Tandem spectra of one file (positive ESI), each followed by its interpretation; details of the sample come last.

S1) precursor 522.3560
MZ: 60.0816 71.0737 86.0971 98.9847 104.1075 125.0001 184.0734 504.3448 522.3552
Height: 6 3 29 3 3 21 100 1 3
Fragments are those of a lysophosphatidylcholine. Mass fits LPC 18:1, C26H52NO7P, as [M+H]+. Collision energy 27.5.
Annotated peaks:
- 60.0816 C3H10N+
- 86.0971 C5H12N+
- 125.0001 C2H6O4P+
- 184.0734 C5H15NO4P+
- 522.3552 C26H53NO7P+ (precursor)

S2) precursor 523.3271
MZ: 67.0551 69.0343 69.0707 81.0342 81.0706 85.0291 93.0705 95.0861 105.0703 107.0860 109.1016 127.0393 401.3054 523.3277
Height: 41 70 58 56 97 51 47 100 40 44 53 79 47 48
Composition C29H47O8+; not identified further. Class: Prenol lipids. Confidence 0.99. Collision energy 27.5.
Annotated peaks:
- 67.0551 C5H7+
- 69.0343 C4H5O+
- 69.0707 C5H9+
- 81.0342 C5H5O+
- 81.0706 C6H9+
- 85.0291 C4H5O2+
- 93.0705 C7H9+
- 95.0861 C7H11+
- 105.0703 C8H9+
- 107.0860 C8H11+
- 109.1016 C8H13+
- 127.0393 C6H7O3+
- 401.3054 C26H41O3+
- 523.3277 C29H47O8+ (precursor)

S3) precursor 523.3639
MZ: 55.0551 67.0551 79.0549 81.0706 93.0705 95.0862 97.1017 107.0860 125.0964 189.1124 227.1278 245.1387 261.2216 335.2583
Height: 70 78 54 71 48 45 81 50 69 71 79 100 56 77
Composition C30H51O7+; not identified further. Confidence 0.92. Collision energy 27.5.
Annotated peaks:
- 55.0551 C4H7+
- 67.0551 C5H7+
- 79.0549 C6H7+
- 81.0706 C6H9+
- 93.0705 C7H9+
- 95.0862 C7H11+
- 97.1017 C7H13+
- 107.0860 C8H11+
- 125.0964 C8H13O+
- 189.1124 C9H17O4+
- 227.1278 C12H19O4+
- 245.1387 C12H21O5+
- 261.2216 C18H29O+
- 335.2583 C21H35O3+

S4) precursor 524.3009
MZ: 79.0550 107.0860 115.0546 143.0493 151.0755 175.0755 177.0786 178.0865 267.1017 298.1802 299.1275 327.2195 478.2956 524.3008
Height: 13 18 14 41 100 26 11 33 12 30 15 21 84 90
Composition C31H42NO6+; not identified further. Confidence 0.96. Collision energy 27.5.
Annotated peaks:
- 79.0550 C6H7+
- 107.0860 C8H11+
- 115.0546 C9H7+
- 143.0493 C10H7O+
- 151.0755 C9H11O2+
- 175.0755 C11H11O2+
- 177.0786 C10H11NO2+•
- 178.0865 C10H12NO2+
- 267.1017 C17H15O3+
- 298.1802 C19H24NO2+
- 299.1275 C18H19O4+
- 327.2195 C21H29NO2+•
- 478.2956 C30H40NO4+ (loss of CH2O2)
- 524.3008 C31H42NO6+ (precursor)

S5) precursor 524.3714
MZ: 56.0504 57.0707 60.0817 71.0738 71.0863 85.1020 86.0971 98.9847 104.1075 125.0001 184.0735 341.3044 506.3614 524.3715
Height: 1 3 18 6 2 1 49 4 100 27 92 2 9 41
LPC 18:0, C26H54NO7P, [M+H]+; lysophosphatidylcholine by its class-specific fragments. The spectrum gives chain length, not branching or attachment site. Collision energy 27.5.
Annotated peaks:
- 60.0817 C3H10N+
- 86.0971 C5H12N+
- 104.1075 C5H14NO+
- 125.0001 C2H6O4P+
- 184.0735 C5H15NO4P+
- 506.3614 C26H53NO6P+ (loss of H2O)
- 524.3715 C26H55NO7P+ (precursor)

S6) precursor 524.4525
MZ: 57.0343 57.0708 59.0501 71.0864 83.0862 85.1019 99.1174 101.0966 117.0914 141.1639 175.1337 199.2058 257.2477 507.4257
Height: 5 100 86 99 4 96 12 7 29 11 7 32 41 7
C28H62NO7+; most likely C28H58O7 as [M+NH4]+. No structure assigned. Class: Organooxygen compounds. Confidence 0.98. Collision energy 27.5.
Ranked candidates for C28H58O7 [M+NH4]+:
- 0.12 CCCCCCCCCCCCOCC(C)OCC(C)OCC(C)OCC(C)OCCOCCO
- 0.09 CCCCCCCCCCOCC(C)OCC(C)OCC(C)OCC(C)OCC(C)OCC(C)O (in silico)
- 0.79 other
Annotated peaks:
- 57.0343 C3H5O+
- 57.0708 C4H9+
- 59.0501 C3H7O+
- 71.0864 C5H11+
- 83.0862 C6H11+
- 85.1019 C6H13+
- 99.1174 C7H15+
- 101.0966 C6H13O+
- 117.0914 C6H13O2+
- 141.1639 C10H21+
- 175.1337 C9H19O3+
- 199.2058 C13H27O+
- 257.2477 C16H33O2+
- 507.4257 C28H59O7+ (loss of NH3)

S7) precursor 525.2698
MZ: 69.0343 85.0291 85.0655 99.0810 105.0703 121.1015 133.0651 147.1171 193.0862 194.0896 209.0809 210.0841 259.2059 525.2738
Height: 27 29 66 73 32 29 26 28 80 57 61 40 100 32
Composition C27H41O10+; not identified further. Confidence 0.96. Collision energy 27.5.
Annotated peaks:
- 69.0343 C4H5O+
- 85.0291 C4H5O2+
- 85.0655 C5H9O+
- 99.0810 C6H11O+
- 105.0703 C8H9+
- 121.1015 C9H13+
- 133.0651 C9H9O+
- 147.1171 C11H15+
- 193.0862 C11H13O3+
- 209.0809 C11H13O4+
- 259.2059 C18H27O+
- 525.2738 C27H41O10+ (precursor)

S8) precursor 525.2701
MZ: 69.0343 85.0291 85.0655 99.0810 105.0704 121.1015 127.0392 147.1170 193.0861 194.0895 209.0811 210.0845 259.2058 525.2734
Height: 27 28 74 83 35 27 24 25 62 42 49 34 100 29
Composition C27H41O10+; not identified further. Confidence 0.96. Collision energy 27.5.
Annotated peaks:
- 69.0343 C4H5O+
- 85.0291 C4H5O2+
- 85.0655 C5H9O+
- 99.0810 C6H11O+
- 105.0704 C8H9+
- 121.1015 C9H13+
- 127.0392 C6H7O3+
- 147.1170 C11H15+
- 193.0861 C11H13O3+
- 209.0811 C11H13O4+
- 259.2058 C18H27O+
- 525.2734 C27H41O10+ (precursor)

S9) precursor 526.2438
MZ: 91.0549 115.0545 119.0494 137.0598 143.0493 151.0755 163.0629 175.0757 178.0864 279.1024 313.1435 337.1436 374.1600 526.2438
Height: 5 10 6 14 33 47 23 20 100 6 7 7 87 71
Composition C29H36NO8+; not identified further. Confidence 0.97. Collision energy 27.5.
Annotated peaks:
- 91.0549 C7H7+
- 115.0545 C9H7+
- 119.0494 C8H7O+
- 137.0598 C8H9O2+
- 143.0493 C10H7O+
- 151.0755 C9H11O2+
- 163.0629 C9H9NO2+•
- 175.0757 C11H11O2+
- 178.0864 C10H12NO2+
- 279.1024 C18H15O3+
- 313.1435 C19H21O4+
- 337.1436 C21H21O4+
- 374.1600 C20H24NO6+
- 526.2438 C29H36NO8+ (precursor)

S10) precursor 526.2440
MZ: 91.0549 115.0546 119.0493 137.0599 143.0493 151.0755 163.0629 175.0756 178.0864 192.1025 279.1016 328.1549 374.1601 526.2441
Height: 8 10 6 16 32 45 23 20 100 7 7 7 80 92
C29H36NO8+; most likely C29H35NO8 as [M+H]+. No structure assigned. Confidence 0.95. Collision energy 27.5.
Annotated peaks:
- 91.0549 C7H7+
- 115.0546 C9H7+
- 119.0493 C8H7O+
- 137.0599 C8H9O2+
- 143.0493 C10H7O+
- 151.0755 C9H11O2+
- 163.0629 C9H9NO2+•
- 175.0756 C11H11O2+
- 178.0864 C10H12NO2+
- 192.1025 C11H14NO2+
- 279.1016 C18H15O3+
- 328.1549 C19H22NO4+
- 374.1601 C20H24NO6+
- 526.2441 C29H36NO8+ (precursor)

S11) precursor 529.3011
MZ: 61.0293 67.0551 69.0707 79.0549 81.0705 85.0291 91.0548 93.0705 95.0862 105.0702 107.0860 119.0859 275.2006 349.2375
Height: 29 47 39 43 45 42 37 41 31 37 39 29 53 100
Composition C27H45O10+; not identified further. Confidence 0.95. Collision energy 27.5.
Ranked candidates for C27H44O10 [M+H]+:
- 0.11 CCC=CCC1C(=O)C=CC1CCCCCCCC(=O)OCC(O)COC1OC(CO)C(O)C(O)C1O
- 0.89 other
Annotated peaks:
- 61.0293 C2H5O2+
- 67.0551 C5H7+
- 69.0707 C5H9+
- 79.0549 C6H7+
- 81.0705 C6H9+
- 85.0291 C4H5O2+
- 91.0548 C7H7+
- 93.0705 C7H9+
- 95.0862 C7H11+
- 105.0702 C8H9+
- 107.0860 C8H11+
- 119.0859 C9H11+
- 275.2006 C18H27O2+
- 349.2375 C21H33O4+

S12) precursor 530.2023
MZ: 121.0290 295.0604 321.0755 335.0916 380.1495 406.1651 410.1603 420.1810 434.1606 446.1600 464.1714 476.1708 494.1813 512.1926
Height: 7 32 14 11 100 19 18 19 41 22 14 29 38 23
Tentative composition C27H32NO10+. Confidence 0.65. Collision energy 27.5.
Annotated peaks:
- 121.0290 C7H5O2+
- 295.0604 C17H11O5+
- 321.0755 C19H13O5+
- 335.0916 C20H15O5+
- 380.1495 C22H22NO5+
- 406.1651 C24H24NO5+
- 410.1603 C23H24NO6+
- 420.1810 C25H26NO5+
- 434.1606 C25H24NO6+ (loss of C2H8O4)
- 446.1600 C26H24NO6+ (loss of CH8O4)
- 464.1714 C26H26NO7+ (loss of CH6O3)
- 476.1708 C27H26NO7+ (loss of 3 H2O)
- 494.1813 C27H28NO8+ (loss of 2 H2O)
- 512.1926 C27H30NO9+ (loss of H2O)

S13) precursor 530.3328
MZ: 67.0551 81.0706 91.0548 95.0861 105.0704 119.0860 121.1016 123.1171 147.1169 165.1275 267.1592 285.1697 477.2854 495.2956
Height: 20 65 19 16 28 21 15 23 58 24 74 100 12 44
C27H48NO9+; most likely C27H44O9 as [M+NH4]+. No structure assigned. Confidence 0.90. Collision energy 27.5.
Annotated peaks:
- 67.0551 C5H7+
- 81.0706 C6H9+
- 91.0548 C7H7+
- 95.0861 C7H11+
- 105.0704 C8H9+
- 119.0860 C9H11+
- 121.1016 C9H13+
- 123.1171 C9H15+
- 147.1169 C11H15+
- 165.1275 C11H17O+
- 267.1592 C15H23O4+
- 285.1697 C15H25O5+
- 477.2854 C27H41O7+ (loss of 2 H2O + NH3)
- 495.2956 C27H43O8+ (loss of H2O + NH3)

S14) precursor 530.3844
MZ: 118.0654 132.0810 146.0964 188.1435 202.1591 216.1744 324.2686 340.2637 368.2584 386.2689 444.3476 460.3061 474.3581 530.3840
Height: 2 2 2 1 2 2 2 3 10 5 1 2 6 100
Tentative composition C32H52NO5+. Confidence 0.88. Collision energy 27.5.
Annotated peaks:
- 118.0654 C8H8N+
- 132.0810 C9H10N+
- 146.0964 C10H12N+
- 188.1435 C13H18N+
- 202.1591 C14H20N+
- 216.1744 C15H22N+
- 324.2686 C23H34N+
- 340.2637 C23H34NO+
- 368.2584 C24H34NO2+
- 386.2689 C24H36NO3+
- 444.3476 C28H46NO3+ (loss of C4H6O2)
- 460.3061 C27H42NO5+ (loss of C5H10)
- 474.3581 C29H48NO4+ (loss of C3H4O)
- 530.3840 C32H52NO5+ (precursor)

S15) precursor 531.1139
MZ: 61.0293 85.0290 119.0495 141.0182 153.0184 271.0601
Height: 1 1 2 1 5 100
Formula only (level 4): ion C25H23O13+; adduct uncertain. Collision energy 27.5.
Annotated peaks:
- 153.0184 C7H5O4+
- 271.0601 C15H11O5+

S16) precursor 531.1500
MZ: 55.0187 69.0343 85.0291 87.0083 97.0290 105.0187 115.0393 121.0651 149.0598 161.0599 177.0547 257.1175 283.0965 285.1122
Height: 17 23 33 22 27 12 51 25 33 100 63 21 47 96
C26H27O12+; most likely C26H26O12 as [M+H]+. No structure assigned. Confidence 0.72. Collision energy 27.5.
Annotated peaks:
- 55.0187 C3H3O+
- 69.0343 C4H5O+
- 85.0291 C4H5O2+
- 87.0083 C3H3O3+
- 97.0290 C5H5O2+
- 105.0187 C3H5O4+
- 115.0393 C5H7O3+
- 121.0651 C8H9O+
- 149.0598 C9H9O2+
- 161.0599 C10H9O2+
- 177.0547 C10H9O3+
- 257.1175 C16H17O3+
- 283.0965 C17H15O4+
- 285.1122 C17H17O4+

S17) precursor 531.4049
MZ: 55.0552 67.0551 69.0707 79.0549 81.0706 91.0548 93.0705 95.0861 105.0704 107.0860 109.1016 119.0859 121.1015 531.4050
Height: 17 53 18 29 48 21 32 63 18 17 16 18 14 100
Composition C33H55O5+; not identified further. Confidence 0.99. Collision energy 27.5.
Annotated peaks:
- 55.0552 C4H7+
- 67.0551 C5H7+
- 69.0707 C5H9+
- 79.0549 C6H7+
- 81.0706 C6H9+
- 91.0548 C7H7+
- 93.0705 C7H9+
- 95.0861 C7H11+
- 105.0704 C8H9+
- 107.0860 C8H11+
- 109.1016 C8H13+
- 119.0859 C9H11+
- 121.1015 C9H13+
- 531.4050 C33H55O5+ (precursor)

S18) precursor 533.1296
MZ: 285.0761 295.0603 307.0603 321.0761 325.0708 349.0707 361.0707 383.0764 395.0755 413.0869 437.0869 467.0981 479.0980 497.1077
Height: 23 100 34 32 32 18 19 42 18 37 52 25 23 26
C25H25O13+; most likely C25H24O13 as [M+H]+. No structure assigned. Confidence 0.97. Collision energy 27.5.
Annotated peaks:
- 285.0761 C16H13O5+
- 295.0603 C17H11O5+
- 307.0603 C18H11O5+
- 321.0761 C19H13O5+
- 325.0708 C18H13O6+
- 349.0707 C20H13O6+
- 383.0764 C20H15O8+
- 395.0755 C21H15O8+
- 413.0869 C21H17O9+
- 437.0869 C23H17O9+ (loss of C2H8O4)
- 467.0981 C24H19O10+ (loss of CH6O3)
- 479.0980 C25H19O10+ (loss of 3 H2O)
- 497.1077 C25H21O11+ (loss of 2 H2O)

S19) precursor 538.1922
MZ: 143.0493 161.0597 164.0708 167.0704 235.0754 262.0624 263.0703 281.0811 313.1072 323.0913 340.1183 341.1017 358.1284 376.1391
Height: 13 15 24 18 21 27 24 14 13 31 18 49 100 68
C25H32NO12+; most likely C25H31NO12 as [M+H]+. No structure assigned. Confidence 0.98. Collision energy 27.5.
Annotated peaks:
- 143.0493 C10H7O+
- 161.0597 C10H9O2+
- 164.0708 C9H10NO2+
- 167.0704 C9H11O3+
- 235.0754 C16H11O2+
- 262.0624 C17H10O3+•
- 263.0703 C17H11O3+
- 281.0811 C17H13O4+
- 313.1072 C18H17O5+
- 340.1183 C19H18NO5+
- 341.1017 C19H17O6+
- 358.1284 C19H20NO6+
- 376.1391 C19H22NO7+

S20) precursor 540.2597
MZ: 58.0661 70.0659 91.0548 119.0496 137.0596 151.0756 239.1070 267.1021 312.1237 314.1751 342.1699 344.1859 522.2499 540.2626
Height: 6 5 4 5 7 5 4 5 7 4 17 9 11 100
Tentative composition C30H38NO8+. Confidence 0.55. Collision energy 27.5.
Annotated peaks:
- 58.0661 C3H8N+
- 70.0659 C4H8N+
- 91.0548 C7H7+
- 119.0496 C8H7O+
- 137.0596 C8H9O2+
- 151.0756 C9H11O2+
- 239.1070 C16H15O2+
- 267.1021 C17H15O3+
- 312.1237 C18H18NO4+
- 314.1751 C19H24NO3+
- 342.1699 C20H24NO4+
- 344.1859 C20H26NO4+
- 522.2499 C30H36NO7+ (loss of H2O)
- 540.2626 C30H38NO8+ (precursor)

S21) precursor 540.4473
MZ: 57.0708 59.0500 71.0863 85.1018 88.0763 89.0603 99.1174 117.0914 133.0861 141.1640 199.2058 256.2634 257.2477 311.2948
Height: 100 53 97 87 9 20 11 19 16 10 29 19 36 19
C28H62NO8+; most likely C28H58O8 as [M+NH4]+. No structure assigned. Class: Organooxygen compounds. Confidence 0.92. Collision energy 27.5.
Ranked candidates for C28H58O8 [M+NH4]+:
- 0.22 CCCCCCCCCCOCC(C)OCC(C)OCC(C)OCC(C)OCCOCCOCCO (in silico)
- 0.78 other
Annotated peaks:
- 57.0708 C4H9+
- 59.0500 C3H7O+
- 71.0863 C5H11+
- 85.1018 C6H13+
- 99.1174 C7H15+
- 117.0914 C6H13O2+
- 141.1640 C10H21+
- 199.2058 C13H27O+
- 256.2634 C16H34NO+
- 257.2477 C16H33O2+

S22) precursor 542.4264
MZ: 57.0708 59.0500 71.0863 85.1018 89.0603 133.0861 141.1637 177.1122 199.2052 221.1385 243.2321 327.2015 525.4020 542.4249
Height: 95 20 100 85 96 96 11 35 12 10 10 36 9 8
C27H60NO9+; most likely C27H56O9 as [M+NH4]+. No structure assigned. Confidence 0.97. Collision energy 27.5.
Ranked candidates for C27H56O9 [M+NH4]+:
- 0.30 CCCCCCCCCCOCC(C)OCCOCCOCCOCCOCCOCCOCCO
- 0.18 CCCCCCCCCCCOCCOCCOCCOCCOCCOCCOCCOCCO
- 0.04 CCCCCCCCCCCCOCOCCOCCOCCOCCOCCOCCOCCO
- 0.48 other
Annotated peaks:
- 57.0708 C4H9+
- 59.0500 C3H7O+
- 71.0863 C5H11+
- 85.1018 C6H13+
- 89.0603 C4H9O2+
- 133.0861 C6H13O3+
- 141.1637 C10H21+
- 177.1122 C8H17O4+
- 199.2052 C13H27O+
- 221.1385 C10H21O5+
- 243.2321 C15H31O2+
- 327.2015 C14H31O8+
- 525.4020 C27H57O9+ (loss of NH3)
- 542.4249 C27H60NO9+ (precursor)

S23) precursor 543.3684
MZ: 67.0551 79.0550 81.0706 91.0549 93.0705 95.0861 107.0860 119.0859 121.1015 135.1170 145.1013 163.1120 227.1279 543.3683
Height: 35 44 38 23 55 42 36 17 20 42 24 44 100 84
Composition C33H51O6+; not identified further. Confidence 0.94. Collision energy 27.5.
Annotated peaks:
- 67.0551 C5H7+
- 79.0550 C6H7+
- 81.0706 C6H9+
- 91.0549 C7H7+
- 93.0705 C7H9+
- 95.0861 C7H11+
- 107.0860 C8H11+
- 119.0859 C9H11+
- 121.1015 C9H13+
- 135.1170 C10H15+
- 145.1013 C11H13+
- 163.1120 C11H15O+
- 227.1279 C12H19O4+
- 543.3683 C33H51O6+ (precursor)

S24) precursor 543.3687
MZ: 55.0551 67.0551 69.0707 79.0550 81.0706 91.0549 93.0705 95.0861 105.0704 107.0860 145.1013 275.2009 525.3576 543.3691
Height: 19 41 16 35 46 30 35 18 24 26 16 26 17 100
Composition C33H51O6+; not identified further. Confidence 0.98. Collision energy 27.5.
Annotated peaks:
- 55.0551 C4H7+
- 67.0551 C5H7+
- 69.0707 C5H9+
- 79.0550 C6H7+
- 81.0706 C6H9+
- 91.0549 C7H7+
- 93.0705 C7H9+
- 95.0861 C7H11+
- 105.0704 C8H9+
- 107.0860 C8H11+
- 145.1013 C11H13+
- 275.2009 C18H27O2+
- 525.3576 C33H49O5+ (loss of H2O)
- 543.3691 C33H51O6+ (precursor)

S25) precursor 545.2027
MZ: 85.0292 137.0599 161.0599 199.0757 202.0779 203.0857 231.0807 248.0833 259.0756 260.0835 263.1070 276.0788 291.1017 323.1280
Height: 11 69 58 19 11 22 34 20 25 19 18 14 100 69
Composition C28H33O11+; not identified further. Class: 2-arylbenzofuran flavonoids. Confidence 0.99. Collision energy 27.5.
Annotated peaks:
- 85.0292 C4H5O2+
- 137.0599 C8H9O2+
- 161.0599 C10H9O2+
- 199.0757 C13H11O2+
- 202.0779 C16H10+•
- 203.0857 C16H11+
- 231.0807 C17H11O+
- 248.0833 C17H12O2+•
- 259.0756 C18H11O2+
- 260.0835 C18H12O2+•
- 263.1070 C18H15O2+
- 276.0788 C18H12O3+•
- 291.1017 C19H15O3+
- 323.1280 C20H19O4+

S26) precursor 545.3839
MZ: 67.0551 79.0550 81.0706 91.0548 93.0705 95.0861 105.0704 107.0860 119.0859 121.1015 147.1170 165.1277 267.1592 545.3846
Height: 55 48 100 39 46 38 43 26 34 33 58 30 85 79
Composition C33H53O6+; not identified further. Confidence 0.98. Collision energy 27.5.
Annotated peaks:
- 67.0551 C5H7+
- 79.0550 C6H7+
- 81.0706 C6H9+
- 91.0548 C7H7+
- 93.0705 C7H9+
- 95.0861 C7H11+
- 105.0704 C8H9+
- 107.0860 C8H11+
- 119.0859 C9H11+
- 121.1015 C9H13+
- 147.1170 C11H15+
- 165.1277 C11H17O+
- 267.1592 C15H23O4+
- 545.3846 C33H53O6+ (precursor)

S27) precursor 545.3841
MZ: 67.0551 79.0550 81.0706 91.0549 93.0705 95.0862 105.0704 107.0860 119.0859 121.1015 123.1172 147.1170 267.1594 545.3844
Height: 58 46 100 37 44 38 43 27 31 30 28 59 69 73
Composition C33H53O6+; not identified further. Confidence 0.98. Collision energy 27.5.
Annotated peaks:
- 67.0551 C5H7+
- 79.0550 C6H7+
- 81.0706 C6H9+
- 91.0549 C7H7+
- 93.0705 C7H9+
- 95.0862 C7H11+
- 105.0704 C8H9+
- 107.0860 C8H11+
- 119.0859 C9H11+
- 121.1015 C9H13+
- 123.1172 C9H15+
- 147.1170 C11H15+
- 267.1594 C15H23O4+
- 545.3844 C33H53O6+ (precursor)

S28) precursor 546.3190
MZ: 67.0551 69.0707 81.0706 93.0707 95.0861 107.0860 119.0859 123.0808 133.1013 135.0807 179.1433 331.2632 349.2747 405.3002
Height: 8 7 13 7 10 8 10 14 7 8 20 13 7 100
Composition C27H49NO8P+; not identified further. Confidence 0.96. Collision energy 27.5.
Annotated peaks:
- 67.0551 C5H7+
- 69.0707 C5H9+
- 81.0706 C6H9+
- 93.0707 C7H9+
- 95.0861 C7H11+
- 107.0860 C8H11+
- 119.0859 C9H11+
- 123.0808 C8H11O+
- 133.1013 C10H13+
- 135.0807 C9H11O+
- 179.1433 C12H19O+
- 331.2632 C22H35O2+
- 349.2747 C22H37O3+
- 405.3002 C25H41O4+

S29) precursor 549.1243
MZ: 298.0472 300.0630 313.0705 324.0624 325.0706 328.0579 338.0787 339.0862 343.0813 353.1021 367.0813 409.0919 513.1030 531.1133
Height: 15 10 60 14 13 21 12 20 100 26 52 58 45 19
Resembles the [M+H]+ spectrum of Isoscoparin (COc1cc(-c2cc(=O)c3c(O)c(C4OC(CO)C(O)C(O)C4O)c(O)cc3o2)ccc1O, m/z 463.1235); the precursor differs by +C3H2O3. Formula C25H24O14, [M+H]+. Most simply a malonyl group added, position undetermined. The scaffold is a hypothesis. Collision energy 27.5.
Annotated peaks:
- 298.0472 C16H10O6+•
- 300.0630 C16H12O6+•
- 313.0705 C17H13O6+
- 324.0624 C18H12O6+•
- 325.0706 C18H13O6+
- 328.0579 C17H12O7+•
- 338.0787 C19H14O6+•
- 339.0862 C19H15O6+
- 343.0813 C18H15O7+
- 353.1021 C20H17O6+
- 367.0813 C20H15O7+
- 409.0919 C22H17O8+
- 513.1030 C25H21O12+ (loss of 2 H2O)
- 531.1133 C25H23O13+ (loss of H2O)

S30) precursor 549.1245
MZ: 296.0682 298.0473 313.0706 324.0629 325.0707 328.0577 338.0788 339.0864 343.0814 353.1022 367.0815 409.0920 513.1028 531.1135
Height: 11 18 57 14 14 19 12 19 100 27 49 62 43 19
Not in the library, but it fragments like Isoscoparin (COc1cc(-c2cc(=O)c3c(O)c(C4OC(CO)C(O)C(O)C4O)c(O)cc3o2)ccc1O) offset by +86.0004 = +C3H2O3. So [M+H]+ of C25H24O14. Treat the relationship as a lead only. Collision energy 27.5.
Annotated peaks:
- 296.0682 C17H12O5+•
- 298.0473 C16H10O6+•
- 313.0706 C17H13O6+
- 324.0629 C18H12O6+•
- 325.0707 C18H13O6+
- 328.0577 C17H12O7+•
- 338.0788 C19H14O6+•
- 339.0864 C19H15O6+
- 343.0814 C18H15O7+
- 353.1022 C20H17O6+
- 367.0815 C20H15O7+
- 409.0920 C22H17O8+
- 513.1028 C25H21O12+ (loss of 2 H2O)
- 531.1135 C25H23O13+ (loss of H2O)

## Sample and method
Source given for the study: Erythrina variegata
Mass spectrometer: Q Exactive
Project: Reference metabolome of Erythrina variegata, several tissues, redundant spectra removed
